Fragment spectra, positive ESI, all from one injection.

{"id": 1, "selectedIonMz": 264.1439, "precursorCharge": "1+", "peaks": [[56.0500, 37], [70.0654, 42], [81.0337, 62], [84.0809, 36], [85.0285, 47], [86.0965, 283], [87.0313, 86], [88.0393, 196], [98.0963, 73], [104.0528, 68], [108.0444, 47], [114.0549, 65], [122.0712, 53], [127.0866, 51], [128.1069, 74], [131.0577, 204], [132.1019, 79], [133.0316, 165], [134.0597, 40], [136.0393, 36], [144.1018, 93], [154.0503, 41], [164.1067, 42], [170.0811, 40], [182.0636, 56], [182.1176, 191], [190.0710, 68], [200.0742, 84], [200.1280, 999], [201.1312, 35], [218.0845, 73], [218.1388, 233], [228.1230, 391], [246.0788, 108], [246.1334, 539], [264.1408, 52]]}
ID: Fragment formulas: 246.1334 C11H20NO5+, 228.1230 C11H18NO4+, 218.1388 C10H20NO4+, 200.1280 C10H18NO3+, 182.1176 C10H16NO2+, 86.0965 C5H12N+. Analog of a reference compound (CC(C)(C)C(N)C(=O)OCC(=O)C(O)C(O)C(O)CO); mass difference -30.0106, -CH2O. (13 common, 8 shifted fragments) Ion C11H22NO6+, neutral C11H21NO6. The link is tentative. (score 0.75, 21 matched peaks). Eluted at 0.4 min.

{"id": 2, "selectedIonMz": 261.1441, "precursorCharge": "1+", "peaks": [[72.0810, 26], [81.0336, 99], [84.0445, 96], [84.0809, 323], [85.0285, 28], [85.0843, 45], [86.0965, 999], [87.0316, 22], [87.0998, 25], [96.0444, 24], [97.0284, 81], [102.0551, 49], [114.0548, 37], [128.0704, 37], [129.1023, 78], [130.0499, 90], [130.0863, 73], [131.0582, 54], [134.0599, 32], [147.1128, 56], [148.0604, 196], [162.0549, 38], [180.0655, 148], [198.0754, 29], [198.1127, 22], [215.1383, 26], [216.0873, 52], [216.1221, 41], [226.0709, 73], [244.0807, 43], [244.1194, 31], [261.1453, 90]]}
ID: Level 3: C11H20N2O5 | [M+H]+ | Leu-Glu or isomer | CC(C)CC(N)C(=O)NC(CCC(=O)O)C(=O)O. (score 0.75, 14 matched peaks). Eluted at 0.4 min.

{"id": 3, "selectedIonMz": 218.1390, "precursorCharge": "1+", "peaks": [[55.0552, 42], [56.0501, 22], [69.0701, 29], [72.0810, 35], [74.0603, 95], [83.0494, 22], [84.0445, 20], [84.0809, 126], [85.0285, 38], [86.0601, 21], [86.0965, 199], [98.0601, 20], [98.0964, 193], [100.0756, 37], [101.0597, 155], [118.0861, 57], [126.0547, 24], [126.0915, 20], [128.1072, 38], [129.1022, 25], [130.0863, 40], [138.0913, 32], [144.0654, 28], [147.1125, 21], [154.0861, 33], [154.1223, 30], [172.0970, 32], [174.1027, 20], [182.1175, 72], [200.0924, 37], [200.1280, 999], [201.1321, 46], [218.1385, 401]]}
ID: The ion is C10H20NO4+. Possibly an in-source product of scan 1. Eluted at 0.4 min.

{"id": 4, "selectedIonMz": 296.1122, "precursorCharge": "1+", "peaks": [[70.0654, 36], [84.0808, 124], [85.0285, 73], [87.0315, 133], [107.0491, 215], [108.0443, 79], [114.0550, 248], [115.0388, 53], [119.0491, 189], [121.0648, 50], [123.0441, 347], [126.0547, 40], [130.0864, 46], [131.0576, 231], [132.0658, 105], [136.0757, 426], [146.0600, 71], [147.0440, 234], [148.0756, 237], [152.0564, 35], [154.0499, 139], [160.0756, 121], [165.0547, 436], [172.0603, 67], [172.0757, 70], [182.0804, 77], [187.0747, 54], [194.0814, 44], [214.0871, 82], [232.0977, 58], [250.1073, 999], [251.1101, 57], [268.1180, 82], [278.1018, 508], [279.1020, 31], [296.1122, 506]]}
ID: The ion is C14H18NO6+. Class: Carboxylic acids and derivatives. Eluted at 0.4 min.

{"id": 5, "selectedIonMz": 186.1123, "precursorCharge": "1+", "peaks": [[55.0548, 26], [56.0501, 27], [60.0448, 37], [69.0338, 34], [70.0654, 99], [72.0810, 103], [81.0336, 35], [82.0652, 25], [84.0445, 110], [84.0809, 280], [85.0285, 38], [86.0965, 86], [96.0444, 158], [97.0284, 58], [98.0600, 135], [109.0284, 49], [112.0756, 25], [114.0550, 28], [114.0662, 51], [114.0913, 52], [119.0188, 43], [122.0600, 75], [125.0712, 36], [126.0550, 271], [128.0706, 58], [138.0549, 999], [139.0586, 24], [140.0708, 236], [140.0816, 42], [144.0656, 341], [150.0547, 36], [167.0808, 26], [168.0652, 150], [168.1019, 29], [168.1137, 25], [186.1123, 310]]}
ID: The ion is C9H16NO3+. Eluted at 0.4 min.

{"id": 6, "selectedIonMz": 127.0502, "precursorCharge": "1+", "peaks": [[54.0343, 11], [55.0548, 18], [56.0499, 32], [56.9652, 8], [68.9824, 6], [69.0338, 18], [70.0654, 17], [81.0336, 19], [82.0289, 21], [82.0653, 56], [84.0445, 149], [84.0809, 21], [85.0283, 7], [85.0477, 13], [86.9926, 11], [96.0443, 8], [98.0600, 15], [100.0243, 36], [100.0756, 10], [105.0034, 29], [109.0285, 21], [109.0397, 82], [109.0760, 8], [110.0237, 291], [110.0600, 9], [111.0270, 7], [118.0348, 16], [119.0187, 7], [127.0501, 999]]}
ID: The precursor loses H3N (ammonia) to 110.0237, H2O (water) to 109.0397. Formula C5H6N2O2, ion [M+H]+. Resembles Thymine (Cc1cnc(O)nc1O) but not peak for peak; possibly an isomer. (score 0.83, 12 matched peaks). Eluted at 0.4 min.

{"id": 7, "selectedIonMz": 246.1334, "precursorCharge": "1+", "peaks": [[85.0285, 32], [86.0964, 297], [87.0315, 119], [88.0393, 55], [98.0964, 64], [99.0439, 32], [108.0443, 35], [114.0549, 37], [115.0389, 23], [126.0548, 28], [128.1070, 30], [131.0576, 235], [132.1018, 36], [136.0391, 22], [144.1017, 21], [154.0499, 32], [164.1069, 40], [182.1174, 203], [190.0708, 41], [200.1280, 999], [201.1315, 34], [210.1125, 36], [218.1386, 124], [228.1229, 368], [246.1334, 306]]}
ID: The ion is C11H20NO5+. Class: Carboxylic acids and derivatives. Eluted at 0.4 min.

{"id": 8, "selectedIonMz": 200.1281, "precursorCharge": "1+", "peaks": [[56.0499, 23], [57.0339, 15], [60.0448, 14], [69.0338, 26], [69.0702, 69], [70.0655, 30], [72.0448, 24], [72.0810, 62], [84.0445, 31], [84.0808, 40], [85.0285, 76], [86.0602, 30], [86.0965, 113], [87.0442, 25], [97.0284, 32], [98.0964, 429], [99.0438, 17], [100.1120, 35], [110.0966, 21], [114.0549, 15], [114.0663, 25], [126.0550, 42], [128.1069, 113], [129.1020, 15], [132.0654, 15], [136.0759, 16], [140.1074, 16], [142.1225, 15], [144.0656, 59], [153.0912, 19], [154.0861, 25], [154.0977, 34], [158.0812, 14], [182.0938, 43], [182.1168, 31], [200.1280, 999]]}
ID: Fragment formulas: 128.1069 C7H14NO+, 98.0964 C6H12N+, 86.0965 C5H12N+, 85.0285 C4H5O2+, 72.0810 C4H10N+, 69.0702 C5H9+. The ion is C10H18NO3+. Eluted at 0.4 min.

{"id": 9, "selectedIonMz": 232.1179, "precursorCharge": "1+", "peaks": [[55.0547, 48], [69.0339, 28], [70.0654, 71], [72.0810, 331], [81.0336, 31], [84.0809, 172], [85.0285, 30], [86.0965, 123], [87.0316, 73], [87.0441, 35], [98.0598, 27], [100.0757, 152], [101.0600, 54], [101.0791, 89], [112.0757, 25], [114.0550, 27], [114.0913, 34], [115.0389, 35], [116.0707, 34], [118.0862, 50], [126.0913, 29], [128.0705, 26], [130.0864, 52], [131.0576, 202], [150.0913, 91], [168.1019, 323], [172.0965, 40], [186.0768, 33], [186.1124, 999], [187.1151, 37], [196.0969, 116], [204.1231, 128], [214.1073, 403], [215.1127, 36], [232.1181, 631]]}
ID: The ion is C10H18NO5+. Eluted at 0.4 min.

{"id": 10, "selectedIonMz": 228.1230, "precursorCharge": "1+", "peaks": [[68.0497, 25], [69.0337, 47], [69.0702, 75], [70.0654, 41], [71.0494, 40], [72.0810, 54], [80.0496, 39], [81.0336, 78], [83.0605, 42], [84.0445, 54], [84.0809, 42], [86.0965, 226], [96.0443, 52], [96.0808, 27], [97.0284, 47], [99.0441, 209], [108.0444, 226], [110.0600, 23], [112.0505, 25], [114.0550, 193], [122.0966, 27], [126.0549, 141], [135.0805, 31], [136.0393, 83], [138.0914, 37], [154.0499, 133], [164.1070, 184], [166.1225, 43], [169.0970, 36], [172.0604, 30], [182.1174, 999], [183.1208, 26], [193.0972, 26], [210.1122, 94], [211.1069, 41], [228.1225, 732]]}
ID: Fragments: 182.1174 C10H16NO2+, 164.1070 C10H14NO+, 114.0550 C5H8NO2+, 108.0444 C6H6NO+, 99.0441 C5H7O2+, 86.0965 C5H12N+. The ion is C11H18NO4+. Class: Carboxylic acids and derivatives. Eluted at 0.4 min.

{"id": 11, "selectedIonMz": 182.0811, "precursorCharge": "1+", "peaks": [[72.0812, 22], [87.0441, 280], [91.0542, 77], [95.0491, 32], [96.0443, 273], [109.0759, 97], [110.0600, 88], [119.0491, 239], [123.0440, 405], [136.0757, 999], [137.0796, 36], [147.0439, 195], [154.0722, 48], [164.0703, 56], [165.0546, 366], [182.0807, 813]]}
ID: Assigned ions: 165.0546 C9H9O3+, 147.0439 C9H7O2+, 136.0757 C8H10NO+, 123.0440 C7H7O2+, 119.0491 C8H7O+, 91.0542 C7H7+. [M+H]+ of C9H11NO3. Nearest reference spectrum Tyrosine, NC(Cc1ccc(O)cc1)C(=O)O; the fit is partial, so an isomer is as likely. (Organic acids and derivatives / Carboxylic acids and derivatives). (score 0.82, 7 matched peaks). Eluted at 0.4 min.

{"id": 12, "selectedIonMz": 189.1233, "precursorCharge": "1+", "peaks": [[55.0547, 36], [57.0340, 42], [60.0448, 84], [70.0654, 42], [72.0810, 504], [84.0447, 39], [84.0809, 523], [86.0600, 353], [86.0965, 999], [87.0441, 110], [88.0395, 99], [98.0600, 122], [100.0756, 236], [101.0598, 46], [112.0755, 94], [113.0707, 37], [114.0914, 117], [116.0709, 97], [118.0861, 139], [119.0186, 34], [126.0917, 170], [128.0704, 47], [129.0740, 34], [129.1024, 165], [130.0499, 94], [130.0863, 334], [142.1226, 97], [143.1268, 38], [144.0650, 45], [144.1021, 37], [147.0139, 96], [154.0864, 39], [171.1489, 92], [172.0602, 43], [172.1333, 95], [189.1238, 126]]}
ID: Assigned ions: 86.0965 C5H12N+, 86.0600 C4H8NO+, 84.0809 C5H10N+, 72.0810 C4H10N+. The ion is C8H17N2O3+. May be an in-source fragment. Eluted at 0.4 min.

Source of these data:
Organism: Mus musculus
Acquired on: Q Exactive
Preparation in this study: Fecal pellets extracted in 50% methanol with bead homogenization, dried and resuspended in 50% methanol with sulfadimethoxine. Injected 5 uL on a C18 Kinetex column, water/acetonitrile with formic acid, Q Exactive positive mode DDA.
Time: day 48
Material: feces
Strain: C57BL/6N
Latitude and longitude as deposited: 40.10 N, 107.25 W
Treatment: vehicle (borate-buffered saline)
Setting: chronic disruption of rhythms
Social defeat: SD
Method: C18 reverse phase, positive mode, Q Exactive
Project: ONR Primary - Stool
MassIVE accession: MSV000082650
